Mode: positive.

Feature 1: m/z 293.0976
132.0647 1.000 = C5H10NO3+
160.0597 0.555 = C6H10NO4+ (*CCN(CC(=O)O)CC(=O)O)
114.0543 0.329 = C5H8NO2+
86.0607 0.110 = C4H8NO+
88.0383 0.070 = C3H6NO2+
102.0569 0.066
161.0633 0.057
133.0686 0.052
74.0590 0.038 = C3H8NO+
104.0708 0.028 = C4H10NO2+
-> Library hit: EDTA; C10H16N2O8; [M+H]+; O=C(O)CN(CCN(CC(=O)O)CC(=O)O)CC(=O)O. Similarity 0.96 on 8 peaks. Eluted at 0.8 min.

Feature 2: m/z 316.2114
102.0909 1.000 = C5H12NO+
123.1161 0.330 = C9H15+
316.2122 0.139 = precursor
128.1055 0.091 = C7H14NO+
81.0698 0.086 = C6H9+
84.0815 0.080 = C5H10N+
115.0378 0.062 = C5H7O3+
103.0948 0.048
95.0855 0.034
87.0442 0.030
124.1192 0.030
184.1693 0.029
-> Ion C16H30NO5+, likely [M+H]+ of C16H29NO5; structure open. Eluted at 3.1 min.
Chance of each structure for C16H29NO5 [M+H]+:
COC(=O)CCC(=O)OCCN1C(C)(C)CC(O)CC1(C)C: 0.11
CC1(C)CC(OC(=O)CCCC(=O)O)CC(C)(C)N1CCO (in silico): 0.03
COC(=O)CCC(=O)OC1CC(C)(C)N(CCO)C(C)(C)C1 (in silico): 0.03
none of these: 0.83

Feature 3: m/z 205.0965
118.0645 1.000 = C8H8N+ (*c1c[nH]c2ccccc12)
146.0593 0.863 = C9H8NO+ (C2H5NO lost)
143.0720 0.399 = C10H9N+•
144.0798 0.390 = C10H10N+ (CH3NO2 lost)
132.0800 0.272 = C9H10N+ (*Cc1c[nH]c2ccccc12)
142.0645 0.219 = C10H8N+ (CH5NO2 lost)
115.0537 0.176 = C9H7+ (C2H6N2O2 lost)
170.0594 0.172 = C11H8NO+ (H2O + NH3 lost)
130.0644 0.169 = C9H8N+ indolylmethyl (quinolinium)
117.0583 0.135
159.0908 0.129 = C10H11N2+ tryptophan immonium
188.0699 0.129 = C11H10NO2+ (NH3 lost)
147.0625 0.078
91.0540 0.072 = C7H7+
119.0679 0.065
155.0598 0.032
145.0830 0.031
116.0580 0.030
133.0831 0.022
160.0756 0.021
-> Neutral formula C11H12N2O2 ([M+H]+); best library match Tryptophan, SMILES NC(Cc1c[nH]c2ccccc12)C(=O)O. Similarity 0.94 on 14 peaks. Eluted at 1.2 min.

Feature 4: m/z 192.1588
98.0960 1.000 = C6H12N+ (C3H10O3 lost)
174.1486 0.596 = C9H20NO2+ (H2O lost)
156.1377 0.265 = C9H18NO+ (2 H2O lost)
192.1594 0.160 = precursor
169.0343 0.128
96.0799 0.098 = C6H10N+ (C3H12O3 lost)
116.1069 0.094 = C6H14NO+ (C3H8O2 lost)
81.0694 0.066 = C6H9+
114.0921 0.064
175.1499 0.064
94.0648 0.061
136.0630 0.052
79.0546 0.050
111.0062 0.050
72.0801 0.049
157.1382 0.047
126.0272 0.046
99.0973 0.045
103.0193 0.043
141.0398 0.041
139.0011 0.038
131.0126 0.037
122.0038 0.036
70.0639 0.036
151.0242 0.035
152.0076 0.034
108.0826 0.034
138.1287 0.030
130.0480 0.030
130.1222 0.028
82.0650 0.025
97.0841 0.023
86.0955 0.022
85.0627 0.022
128.1063 0.021
88.0218 0.020
-> Formula C9H21NO3, ion [M+H]+. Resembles Triisopropanolamine (CC(O)CN(CC(C)O)CC(C)O) but not peak for peak; possibly an isomer. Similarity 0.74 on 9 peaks. Eluted at 0.3 min.

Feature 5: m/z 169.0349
141.0401 1.000 = C4H5N4O2+ (CO lost)
152.0083 0.761
96.0187 0.574 = C3H2N3O+ (C2H3NO2 lost)
126.0288 0.506 = C4H4N3O2+ (HNCO lost)
169.0351 0.479 = precursor
98.0342 0.244 = C3H4N3O+ (C2HNO2 lost)
124.0132 0.203 = C4H2N3O2+ (CH3NO lost)
70.0402 0.151
69.0085 0.091 = C2HN2O+
151.0244 0.081 = C5H3N4O2+ (H2O lost)
142.0422 0.074
153.0110 0.060
123.0290 0.052 = C4H3N4O+ (CH2O2 lost)
109.0022 0.038
108.0189 0.033
122.0590 0.029
80.0245 0.028
83.0240 0.026 = C3H3N2O+ (C2H2N2O2 lost)
97.0215 0.024
127.0321 0.024
-> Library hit: Uric acid; C5H4N4O3; [M+H]+; O=c1[nH]c(=O)c2[nH]c(=O)[nH]c2[nH]1. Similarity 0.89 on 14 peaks. Eluted at 0.3 min.

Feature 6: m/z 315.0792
315.0793 1.000 = precursor
182.0417 0.203 = C6H9NNaO4+
257.0739 0.168 = C8H14N2NaO6+ (C2H2O2 lost)
239.0632 0.035 = C8H12N2NaO5+ (C2H4O3 lost)
154.0099 0.026 = C4H5NNaO4+
132.0650 0.019
258.0760 0.017
183.0447 0.017
211.0674 0.013
160.0595 0.013
156.0256 0.012 = C4H7NNaO4+
137.1042 0.010
124.0371 0.010
138.0515 0.009 = C5H9NNaO2+
271.0906 0.008
256.0647 0.008
253.0789 0.007
166.0697 0.007
225.0851 0.006
-> [M+Na]+, C10H16N2O8, O=C(O)CN(CCN(CC(=O)O)CC(=O)O)CC(=O)O, EDTA [level 2]. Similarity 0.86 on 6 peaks. Eluted at 0.3 min.

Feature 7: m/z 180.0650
105.0330 1.000 = C7H5O+ (C2H5NO2 lost)
77.0384 0.320 = C6H5+
97.9678 0.124
118.9424 0.059
95.0505 0.044
120.0823 0.042
-> Ion formula C9H10NO3+; adduct and structure open. Eluted at 1.9 min.

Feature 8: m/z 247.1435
146.0594 1.000 = C9H8NO+
118.0644 0.467 = C8H8N+
144.0804 0.320 = C10H10N+
188.0702 0.314 = C11H10NO2+ (C3H9N lost)
170.0599 0.159 = C11H8NO+ (C3H11NO lost)
143.0711 0.116
147.0617 0.090
142.0636 0.076 = C10H8N+
119.0662 0.051
189.0722 0.047
117.0694 0.033
115.0547 0.030
145.0850 0.029
117.0561 0.026
160.0755 0.024
-> Ion formula C14H19N2O2+; adduct and structure open. Eluted at 1.8 min.

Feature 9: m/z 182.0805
91.0539 1.000 = C7H7+ benzyl/tropylium
119.0486 0.533 = C8H7O+ (CH5NO2 lost)
136.0749 0.460 = C8H10NO+ tyrosine immonium
95.0487 0.409 = C6H7O+ (*c1ccc(O)cc1)
123.0434 0.400 = C7H7O2+ (C2H5NO lost)
107.0485 0.175 = C7H7O+ hydroxybenzyl
92.0576 0.076
77.0385 0.069 = C6H5+ phenyl
118.0638 0.065 = C8H8N+ (CH2O2 + H2O lost)
120.0526 0.057
109.0645 0.044 = C7H9O+ (*Cc1ccc(O)cc1)
147.0434 0.043 = C9H7O2+ (H2O + NH3 lost)
137.0786 0.043
105.0443 0.034
124.0465 0.029
103.0541 0.025 = C8H7+ (CH5NO3 lost)
96.0516 0.025
117.0573 0.021
-> Tyrosine, C9H11NO3, [M+H]+, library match (level 2). SMILES NC(Cc1ccc(O)cc1)C(=O)O. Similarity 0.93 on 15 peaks. Eluted at 0.3 min.

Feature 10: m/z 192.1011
192.1015 1.000 = precursor
150.0902 0.453 = C9H12NO+ (C2H2O lost)
134.0591 0.324 = C8H8NO+ (C3H6O lost)
108.0805 0.256 = C7H10N+ (C4H4O2 lost)
135.0435 0.196 = C8H7O2+ (C3H7N lost)
107.0497 0.189 = C7H7O+ (C4H7NO lost)
181.0718 0.160
149.0819 0.086 = C9H11NO+•
106.0635 0.063
107.0706 0.055
151.0917 0.049
131.0728 0.049 = C9H9N+•
164.0692 0.041 = C9H10NO2+ (C2H4 lost)
121.0883 0.035
122.0610 0.035
132.0768 0.034
117.0564 0.034
182.0764 0.032
148.0760 0.028 = C9H10NO+ (C2H4O lost)
131.9744 0.027
-> Ion formula C11H14NO2+; adduct and structure open. Eluted at 3.2 min.

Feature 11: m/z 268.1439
106.0646 1.000 = C7H8N+
268.1437 0.783 = precursor
250.1342 0.525 = C16H16N3+ (H2O lost)
145.0743 0.269
119.0601 0.267 = C7H7N2+
251.1355 0.106
107.0717 0.081
150.0886 0.081
195.0924 0.056
131.0600 0.055 = C8H7N2+
94.0687 0.048
-> Ion C16H18N3O+, likely [M+H]+ of C16H17N3O; structure open. Likely class: Benzimidazoles. Eluted at 3.5 min.

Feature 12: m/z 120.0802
103.0536 1.000 = C8H7+ (NH3 lost)
91.0544 0.579 = C7H7+ (CH3N lost)
77.0382 0.577 = C6H5+ (C2H5N lost)
120.0799 0.232 = precursor
104.0567 0.111
118.0648 0.110
95.0494 0.101
105.0435 0.094
102.0455 0.081
92.0575 0.048
80.0486 0.031
93.0676 0.026
106.0492 0.022
65.0379 0.020
-> Ion formula C8H10N+; adduct and structure open. Eluted at 0.6 min.

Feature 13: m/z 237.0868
146.0594 1.000 = C9H8NO+ (C2H5NO3 lost)
118.0653 0.504 = C8H8N+
136.0759 0.367 = C8H10NO+
174.0541 0.210 = C10H8NO2+ (CH5NO2 lost)
120.0436 0.207 = C7H6NO+
132.0444 0.145 = C8H6NO+
147.0618 0.113
150.0541 0.092 = C8H8NO2+ (C3H5NO2 lost)
94.0642 0.063 = C6H8N+
164.0694 0.048 = C9H10NO2+ (C2H3NO2 lost)
117.0559 0.047
91.0546 0.045 = C7H7+
192.0646 0.045 = C10H10NO3+ (CH3NO lost)
119.0678 0.045
122.0585 0.039 = C7H8NO+
84.9585 0.036
74.0239 0.035 = C2H4NO2+
148.0377 0.035 = C8H6NO2+ (C3H7NO2 lost)
-> C11H12N2O4, [M+H]+: Formylkynurenine or an isomer (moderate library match). c1cccc(C(=O)CC(N)C(=O)O)c1NC=O. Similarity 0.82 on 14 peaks. Eluted at 0.6 min.

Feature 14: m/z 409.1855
188.0697 1.000 = C11H10NO2+
146.0593 0.244 = C9H8NO+
205.0960 0.181 = C11H13N2O2+
189.0711 0.122
144.0808 0.044 = C10H10N+
159.0914 0.038
132.0788 0.024
170.0579 0.022
323.2191 0.021
-> Ion formula C22H25N4O4+; adduct and structure open. Eluted at 1.2 min.
Chance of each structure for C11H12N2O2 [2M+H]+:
Tryptophan, NC(Cc1c[nH]c2ccccc12)C(=O)O: 0.30
none of these: 0.70

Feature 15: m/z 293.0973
132.0649 1.000 = C5H10NO3+
160.0598 0.481 = C6H10NO4+ (*CCN(CC(=O)O)CC(=O)O)
114.0544 0.206 = C5H8NO2+
86.0599 0.119 = C4H8NO+
102.0545 0.058 = C4H8NO2+
88.0390 0.056 = C3H6NO2+
133.0683 0.052
74.0601 0.038 = C3H8NO+
161.0628 0.031
104.0703 0.026 = C4H10NO2+
-> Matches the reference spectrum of EDTA. Formula C10H16N2O8, ion [M+H]+, structure O=C(O)CN(CCN(CC(=O)O)CC(=O)O)CC(=O)O. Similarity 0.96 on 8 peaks. Eluted at 0.3 min.

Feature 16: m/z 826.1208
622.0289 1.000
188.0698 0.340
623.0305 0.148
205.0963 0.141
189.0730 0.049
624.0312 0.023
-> Not annotated. Eluted at 1.2 min.

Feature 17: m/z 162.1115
162.1115 1.000 = precursor
102.0907 0.971 = C5H12NO+ (C2H4O2 lost)
103.0385 0.895 = C4H7O3+ (C3H9N lost)
85.0281 0.560 = C4H5O2+ (C3H11NO lost)
98.9789 0.069
104.0412 0.052
160.0924 0.049
117.0549 0.035
130.0630 0.035
103.0948 0.034
86.0316 0.034
-> Ion formula C7H16NO3+; adduct and structure open. Eluted at 0.2 min.

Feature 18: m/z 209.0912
146.0586 1.000 = C9H8NO+ (CH5NO2 lost)
118.0646 0.455 = C8H8N+ (C2H5NO3 lost)
120.0436 0.398 = C7H6NO+ (*C(=O)c1ccccc1N)
174.0547 0.232 = C10H8NO2+ (H2O + NH3 lost)
132.0438 0.229 = C8H6NO+ (C2H7NO2 lost)
94.0646 0.222 = C6H8N+ (*c1ccccc1N)
136.0748 0.155 = C8H10NO+ (*CC(=O)c1ccccc1N)
119.0683 0.076
147.0621 0.070
92.0496 0.069 = C6H6N+ (*c1ccccc1N)
91.0544 0.067 = C7H7+
117.0560 0.059
128.0475 0.056
74.0234 0.054
99.0071 0.041 = C4H3O3+
152.9820 0.037
150.0510 0.036
121.0446 0.035
122.0618 0.034
104.0488 0.025 = C7H6N+
84.9593 0.023
-> Level 2: Kynurenine | C10H12N2O3 | [M+H]+ | Nc1ccccc1C(=O)CC(N)C(=O)O. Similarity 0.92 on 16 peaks. Eluted at 0.5 min.

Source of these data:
Organism or sample type: Homo sapiens
Instrument: maXis
Preparation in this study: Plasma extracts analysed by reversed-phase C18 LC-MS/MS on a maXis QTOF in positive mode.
Material: blood plasma
Method: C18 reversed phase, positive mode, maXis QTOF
Dataset: ONR - Human-Plasma - QTOF
